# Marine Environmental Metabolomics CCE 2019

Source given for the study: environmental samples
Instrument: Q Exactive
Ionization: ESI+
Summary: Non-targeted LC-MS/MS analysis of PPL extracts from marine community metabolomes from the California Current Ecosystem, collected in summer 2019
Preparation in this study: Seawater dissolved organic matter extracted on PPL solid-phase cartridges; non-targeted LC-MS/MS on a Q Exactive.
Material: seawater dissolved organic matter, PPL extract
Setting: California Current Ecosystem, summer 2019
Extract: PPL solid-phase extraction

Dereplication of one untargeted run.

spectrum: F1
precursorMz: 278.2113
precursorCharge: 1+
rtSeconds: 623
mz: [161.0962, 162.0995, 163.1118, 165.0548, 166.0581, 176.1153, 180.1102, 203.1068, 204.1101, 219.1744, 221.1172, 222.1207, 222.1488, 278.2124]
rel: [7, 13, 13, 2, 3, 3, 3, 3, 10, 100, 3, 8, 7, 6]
annotation: ["C11H13O+", null, "C11H15O+", null, null, null, null, null, null, "C15H23O+", null, null, "C13H20NO2+", "C17H28NO2+ (precursor)"]
The ion is C17H28NO2+. Likely class: Benzene and substituted derivatives. (p = 1.00)

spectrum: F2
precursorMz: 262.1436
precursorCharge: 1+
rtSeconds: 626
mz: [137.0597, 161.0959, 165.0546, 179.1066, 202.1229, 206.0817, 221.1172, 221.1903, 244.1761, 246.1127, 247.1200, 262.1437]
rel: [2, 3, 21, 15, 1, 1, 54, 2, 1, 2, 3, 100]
annotation: [null, "C11H13O+", "C9H9O3+", "C11H15O2+", null, null, "C13H17O3+", null, null, null, null, "C15H20NO3+ (precursor)"]
The ion is C15H20NO3+. (p = 0.99)

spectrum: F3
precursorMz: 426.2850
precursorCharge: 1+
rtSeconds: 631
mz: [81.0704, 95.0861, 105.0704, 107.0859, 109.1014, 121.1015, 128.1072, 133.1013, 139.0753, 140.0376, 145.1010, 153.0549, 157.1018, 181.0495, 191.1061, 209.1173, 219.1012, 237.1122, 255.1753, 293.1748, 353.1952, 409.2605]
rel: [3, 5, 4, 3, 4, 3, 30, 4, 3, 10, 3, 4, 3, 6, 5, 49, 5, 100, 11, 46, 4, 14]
annotation: [null, "C7H11+", null, null, "C8H13+", null, null, null, null, null, null, "C8H9O3+", null, "C9H9O4+", null, "C12H17O3+", null, "C13H17O4+", null, "C17H25O4+", null, "C23H37O6+"]
The ion is C23H40NO6+. (p = 0.97)

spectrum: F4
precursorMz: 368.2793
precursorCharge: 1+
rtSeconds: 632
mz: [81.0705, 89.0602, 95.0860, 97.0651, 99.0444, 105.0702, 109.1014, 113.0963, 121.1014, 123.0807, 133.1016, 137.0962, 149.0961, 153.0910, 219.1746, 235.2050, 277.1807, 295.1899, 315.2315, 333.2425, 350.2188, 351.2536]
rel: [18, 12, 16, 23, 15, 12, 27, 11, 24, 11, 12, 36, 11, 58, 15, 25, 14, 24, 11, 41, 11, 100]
annotation: ["C6H9+", null, "C7H11+", "C6H9O+", "C5H7O2+", "C8H9+", "C8H13+", "C7H13O+", "C9H13+", "C8H11O+", null, "C9H13O+", "C10H13O+", "C9H13O2+", "C15H23O+", null, null, null, null, "C21H33O3+", null, "C21H35O4+"]
C21H38NO4+; most likely C21H34O4 as [M+NH4]+. No structure assigned. (p = 0.93)

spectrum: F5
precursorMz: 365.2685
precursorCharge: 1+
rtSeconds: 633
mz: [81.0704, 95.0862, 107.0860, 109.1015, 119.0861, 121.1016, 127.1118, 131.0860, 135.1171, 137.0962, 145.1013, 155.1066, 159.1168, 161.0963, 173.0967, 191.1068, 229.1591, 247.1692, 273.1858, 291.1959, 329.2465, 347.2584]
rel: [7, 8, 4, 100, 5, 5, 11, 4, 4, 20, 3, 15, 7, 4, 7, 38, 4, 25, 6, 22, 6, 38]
annotation: ["C6H9+", "C7H11+", "C8H11+", "C8H13+", "C9H11+", "C9H13+", "C8H15O+", "C10H11+", null, "C9H13O+", null, "C9H15O2+", "C12H15+", null, null, "C12H15O2+", null, "C16H23O2+", null, "C18H27O3+", null, "C22H35O3+"]
The ion is C22H37O4+. (p = 0.99)

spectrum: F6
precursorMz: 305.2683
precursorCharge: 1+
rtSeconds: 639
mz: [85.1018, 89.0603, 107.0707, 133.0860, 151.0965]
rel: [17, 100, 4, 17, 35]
annotation: ["C6H13+", null, "C4H11O3+", null, "C6H15O4+"]
The ion is C17H37O4+. Likely class: Organooxygen compounds. (p = 1.00)

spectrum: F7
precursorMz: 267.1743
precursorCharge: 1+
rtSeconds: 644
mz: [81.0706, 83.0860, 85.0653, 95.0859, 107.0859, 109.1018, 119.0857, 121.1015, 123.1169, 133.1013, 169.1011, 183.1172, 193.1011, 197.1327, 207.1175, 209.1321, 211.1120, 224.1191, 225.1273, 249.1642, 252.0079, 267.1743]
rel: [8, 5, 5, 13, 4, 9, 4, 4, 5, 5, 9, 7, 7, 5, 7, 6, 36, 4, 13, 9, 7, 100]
annotation: ["C6H9+", "C6H11+", "C5H9O+", "C7H11+", "C8H11+", "C8H13+", "C9H11+", "C9H13+", "C9H15+", null, "C13H13+", "C14H15+", "C15H13+", "C15H17+", "C16H15+", "C16H17+", "C15H15O+", null, "C16H17O+", "C19H21+", null, "C19H23O+ (precursor)"]
The ion is C19H23O+. (p = 1.00)

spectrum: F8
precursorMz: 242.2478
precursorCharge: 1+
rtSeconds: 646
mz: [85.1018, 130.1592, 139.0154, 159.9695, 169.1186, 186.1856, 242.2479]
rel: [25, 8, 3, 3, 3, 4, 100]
annotation: ["C6H13+", "C8H20N+", null, null, null, "C11H24NO+", "C15H32NO+ (precursor)"]
C15H32NO+; most likely C15H31NO as [M+H]+. No structure assigned. (p = 0.95)

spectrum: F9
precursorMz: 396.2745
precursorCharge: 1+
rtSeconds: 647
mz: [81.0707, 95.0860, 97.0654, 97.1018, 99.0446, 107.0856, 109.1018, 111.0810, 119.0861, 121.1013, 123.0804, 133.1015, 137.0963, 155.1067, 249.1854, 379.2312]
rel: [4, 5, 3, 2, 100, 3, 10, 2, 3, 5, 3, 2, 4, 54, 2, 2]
annotation: ["C6H9+", "C7H11+", null, null, "C5H7O2+", null, "C8H13+", null, null, "C9H13+", null, null, null, "C9H15O2+", null, null]
Best ion formula, uncertain: C22H38NO5+. (p = 0.84)

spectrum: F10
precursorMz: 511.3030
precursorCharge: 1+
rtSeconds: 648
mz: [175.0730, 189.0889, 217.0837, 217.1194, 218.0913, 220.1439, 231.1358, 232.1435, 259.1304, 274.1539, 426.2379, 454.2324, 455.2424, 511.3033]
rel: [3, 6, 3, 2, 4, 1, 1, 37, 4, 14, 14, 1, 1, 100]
annotation: ["C9H12NaO2+", "C10H14NaO2+", "C11H14NaO3+", null, "C11H15NaO3+•", null, null, null, "C14H20NaO3+", "C15H23NaO3+•", "C24H35NaO5+•", null, null, "C29H44NaO6+ (precursor)"]
C29H44NaO6+; most likely C29H44O6 as [M+Na]+. No structure assigned. Another ion of the same compound would help confirm this. (p = 0.91)

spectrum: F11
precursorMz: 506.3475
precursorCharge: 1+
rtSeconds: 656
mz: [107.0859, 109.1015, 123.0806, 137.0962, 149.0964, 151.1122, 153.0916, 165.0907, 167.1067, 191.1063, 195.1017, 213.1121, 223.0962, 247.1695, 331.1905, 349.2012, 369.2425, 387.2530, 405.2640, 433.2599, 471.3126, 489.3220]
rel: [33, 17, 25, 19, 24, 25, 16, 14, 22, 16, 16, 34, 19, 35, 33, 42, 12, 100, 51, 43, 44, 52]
annotation: ["C8H11+", "C8H13+", "C8H11O+", "C9H13O+", "C10H13O+", "C10H15O+", "C9H13O2+", "C10H13O2+", "C10H15O2+", "C12H15O2+", "C11H15O3+", "C11H17O4+", "C12H15O4+", "C16H23O2+", "C20H27O4+", "C20H29O5+", null, "C24H35O4+", "C24H37O5+", "C25H37O6+", "C29H43O5+", "C29H45O6+"]
The ion is C29H48NO6+. (p = 1.00)

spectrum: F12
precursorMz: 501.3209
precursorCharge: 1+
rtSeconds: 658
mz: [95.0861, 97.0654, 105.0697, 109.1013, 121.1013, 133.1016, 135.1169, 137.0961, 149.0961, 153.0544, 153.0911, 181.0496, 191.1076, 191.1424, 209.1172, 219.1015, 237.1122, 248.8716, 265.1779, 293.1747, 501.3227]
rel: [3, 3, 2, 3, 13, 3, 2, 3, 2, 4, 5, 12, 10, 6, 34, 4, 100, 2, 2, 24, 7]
annotation: [null, null, null, null, "C9H13+", null, null, null, null, "C8H9O3+", "C9H13O2+", "C9H9O4+", "C12H15O2+", null, "C12H17O3+", "C13H15O3+", "C13H17O4+", null, null, "C17H25O4+", "C30H45O6+ (precursor)"]
The ion is C30H45O6+. (p = 0.99)

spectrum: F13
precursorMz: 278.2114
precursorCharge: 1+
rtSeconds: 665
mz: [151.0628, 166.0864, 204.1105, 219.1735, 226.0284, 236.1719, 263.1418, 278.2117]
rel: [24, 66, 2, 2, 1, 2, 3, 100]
annotation: ["C8H9NO2+•", "C9H12NO2+", null, null, null, null, null, "C17H28NO2+ (precursor)"]
C17H27NO2, seen as [M+H]+; assigned to 2-Ethylhexyl 4-(dimethylamino)benzoate, CCCCC(CC)COC(=O)c1ccc(N(C)C)cc1. Likely class: Benzene and substituted derivatives. (p = 0.91).
Ranked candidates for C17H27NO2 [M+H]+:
- 2-Ethylhexyl 4-(dimethylamino)benzoate, CCCCC(CC)COC(=O)c1ccc(N(C)C)cc1, p=91%
- not listed, p=9%

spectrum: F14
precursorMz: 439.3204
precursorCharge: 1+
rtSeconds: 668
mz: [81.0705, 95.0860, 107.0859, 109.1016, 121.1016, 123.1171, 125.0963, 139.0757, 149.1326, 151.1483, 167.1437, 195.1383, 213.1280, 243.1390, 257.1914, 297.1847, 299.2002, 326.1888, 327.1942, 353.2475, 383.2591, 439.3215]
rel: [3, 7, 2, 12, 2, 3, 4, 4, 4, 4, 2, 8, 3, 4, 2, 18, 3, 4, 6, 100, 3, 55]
annotation: [null, "C7H11+", null, "C8H13+", null, null, "C8H13O+", "C8H11O2+", null, null, null, "C12H19O2+", null, "C16H19O2+", null, null, null, null, null, "C24H33O2+", null, "C29H43O3+ (precursor)"]
The ion is C29H43O3+. (p = 0.97)

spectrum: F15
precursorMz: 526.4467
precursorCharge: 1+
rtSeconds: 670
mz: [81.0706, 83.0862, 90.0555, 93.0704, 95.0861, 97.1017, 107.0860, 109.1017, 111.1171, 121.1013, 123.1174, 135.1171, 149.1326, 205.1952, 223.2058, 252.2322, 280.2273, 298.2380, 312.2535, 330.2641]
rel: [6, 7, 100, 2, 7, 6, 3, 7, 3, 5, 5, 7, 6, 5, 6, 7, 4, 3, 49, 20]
annotation: ["C6H9+", "C6H11+", "C3H8NO2+", null, "C7H11+", "C7H13+", null, "C8H13+", null, "C9H13+", "C9H15+", "C10H15+", "C11H17+", "C15H25+", "C15H27O+", "C16H30NO+", null, null, "C18H34NO3+", "C18H36NO4+"]
The ion is C31H60NO5+. Likely class: Carboxylic acids and derivatives. (p = 1.00)

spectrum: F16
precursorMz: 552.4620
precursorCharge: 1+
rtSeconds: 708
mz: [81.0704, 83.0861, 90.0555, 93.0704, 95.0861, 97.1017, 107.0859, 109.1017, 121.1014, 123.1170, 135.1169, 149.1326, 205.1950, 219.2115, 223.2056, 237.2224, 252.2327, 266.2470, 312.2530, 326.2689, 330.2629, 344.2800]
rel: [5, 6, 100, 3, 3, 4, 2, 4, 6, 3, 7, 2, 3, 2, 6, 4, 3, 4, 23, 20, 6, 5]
annotation: ["C6H9+", "C6H11+", "C3H8NO2+", null, null, "C7H13+", null, null, "C9H13+", null, "C10H15+", null, null, null, "C15H27O+", null, null, null, null, "C19H36NO3+", null, "C19H38NO4+"]
C33H62NO5+; most likely C33H61NO5 as [M+H]+. No structure assigned. Likely class: Carboxylic acids and derivatives. (p = 0.98).
Ranked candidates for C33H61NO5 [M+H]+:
- COC(=O)CNC(=O)CC(CCCCCCCCCCC(C)C)OC(=O)CCC=CCCCCCCC(C)C (in silico), p=10%
- COC(=O)CNC(=O)CC(CCCCCCCCCC(C)C)OC(=O)CCC=CCCCCCCCC(C)C (in silico), p=3%
- not listed, p=87%

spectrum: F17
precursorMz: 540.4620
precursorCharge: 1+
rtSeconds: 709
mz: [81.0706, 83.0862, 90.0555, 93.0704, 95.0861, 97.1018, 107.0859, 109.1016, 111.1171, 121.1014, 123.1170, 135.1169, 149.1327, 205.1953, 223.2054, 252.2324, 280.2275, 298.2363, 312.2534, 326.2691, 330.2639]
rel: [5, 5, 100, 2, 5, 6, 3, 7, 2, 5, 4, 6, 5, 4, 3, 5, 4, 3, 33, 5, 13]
annotation: ["C6H9+", "C6H11+", "C3H8NO2+", null, "C7H11+", "C7H13+", null, "C8H13+", null, "C9H13+", "C9H15+", "C10H15+", "C11H17+", "C15H25+", null, "C16H30NO+", "C17H30NO2+", null, "C18H34NO3+", "C19H36NO3+", "C18H36NO4+"]
The ion is C32H62NO5+. Likely class: Carboxylic acids and derivatives. (p = 1.00)

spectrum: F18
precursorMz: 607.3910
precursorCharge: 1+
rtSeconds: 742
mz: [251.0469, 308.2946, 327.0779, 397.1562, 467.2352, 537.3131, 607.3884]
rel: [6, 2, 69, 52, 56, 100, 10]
annotation: ["C12H12O4P+", null, null, "C23H26O4P+", "C28H36O4P+", "C33H46O4P+", "C38H56O4P+ (precursor)"]
C38H56O4P+; most likely C38H55O4P as [M+H]+. No structure assigned. Likely class: Organic phosphoric acids and derivatives. (p = 0.96).
Ranked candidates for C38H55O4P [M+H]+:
- CCC(C)(C)c1ccc(OP(=O)(Oc2ccccc2)Oc2ccc(C(C)(C)CC)cc2C(C)(C)CC)c(C(C)(C)CC)c1 (in silico), p=11%
- CCC(C)(C)c1ccc(OP(=O)(Oc2ccc(C(C)(C)CC)cc2)Oc2ccc(C(C)(C)CC)cc2C(C)(C)CC)cc1 (in silico), p=5%
- not listed, p=84%

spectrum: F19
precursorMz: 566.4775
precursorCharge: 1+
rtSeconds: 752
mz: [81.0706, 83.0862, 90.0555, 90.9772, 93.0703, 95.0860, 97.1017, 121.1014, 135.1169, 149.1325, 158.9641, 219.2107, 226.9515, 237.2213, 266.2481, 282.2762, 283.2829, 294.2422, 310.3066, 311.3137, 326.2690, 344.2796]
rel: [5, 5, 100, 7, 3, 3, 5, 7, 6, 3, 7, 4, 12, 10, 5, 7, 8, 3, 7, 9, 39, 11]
annotation: ["C6H9+", "C6H11+", "C3H8NO2+", null, null, null, "C7H13+", "C9H13+", "C10H15+", null, null, "C16H27+", null, "C16H29O+", "C17H32NO+", null, null, null, null, null, "C19H36NO3+", "C19H38NO4+"]
C34H64NO5+; most likely C34H63NO5 as [M+H]+. No structure assigned. Likely class: Carboxylic acids and derivatives. (p = 0.97).
Ranked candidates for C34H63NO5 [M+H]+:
- COC(=O)CNC(=O)CC(CCCCCCCCCCC(C)C)OC(=O)CCC=CCCCCCCCC(C)C (in silico), p=14%
- not listed, p=86%

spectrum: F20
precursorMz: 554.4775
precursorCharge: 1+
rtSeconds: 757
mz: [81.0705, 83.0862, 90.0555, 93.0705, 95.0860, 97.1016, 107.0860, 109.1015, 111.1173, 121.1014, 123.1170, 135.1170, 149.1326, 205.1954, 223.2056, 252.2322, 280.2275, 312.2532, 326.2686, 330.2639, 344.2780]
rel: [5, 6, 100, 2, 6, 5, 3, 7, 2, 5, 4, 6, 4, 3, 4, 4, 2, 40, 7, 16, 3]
annotation: ["C6H9+", "C6H11+", "C3H8NO2+", null, "C7H11+", "C7H13+", null, "C8H13+", null, "C9H13+", null, "C10H15+", "C11H17+", null, null, null, null, "C18H34NO3+", null, "C18H36NO4+", null]
The ion is C33H64NO5+. Likely class: Carboxylic acids and derivatives. (p = 1.00)

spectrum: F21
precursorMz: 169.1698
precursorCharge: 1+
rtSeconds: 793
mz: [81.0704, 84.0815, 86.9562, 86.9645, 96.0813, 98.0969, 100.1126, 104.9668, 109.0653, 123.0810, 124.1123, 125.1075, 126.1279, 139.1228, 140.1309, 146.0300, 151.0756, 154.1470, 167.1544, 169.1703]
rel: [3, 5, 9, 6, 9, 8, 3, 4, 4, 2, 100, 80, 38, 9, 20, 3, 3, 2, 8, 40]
annotation: [null, "C5H10N+", null, null, "C6H10N+", "C6H12N+", null, null, null, null, "C8H14N+", "C7H13N2+", "C8H16N+", "C8H15N2+", null, null, null, null, null, "C10H21N2+ (precursor)"]
C10H21N2+; most likely C10H20N2 as [M+H]+. No structure assigned. (p = 0.91)
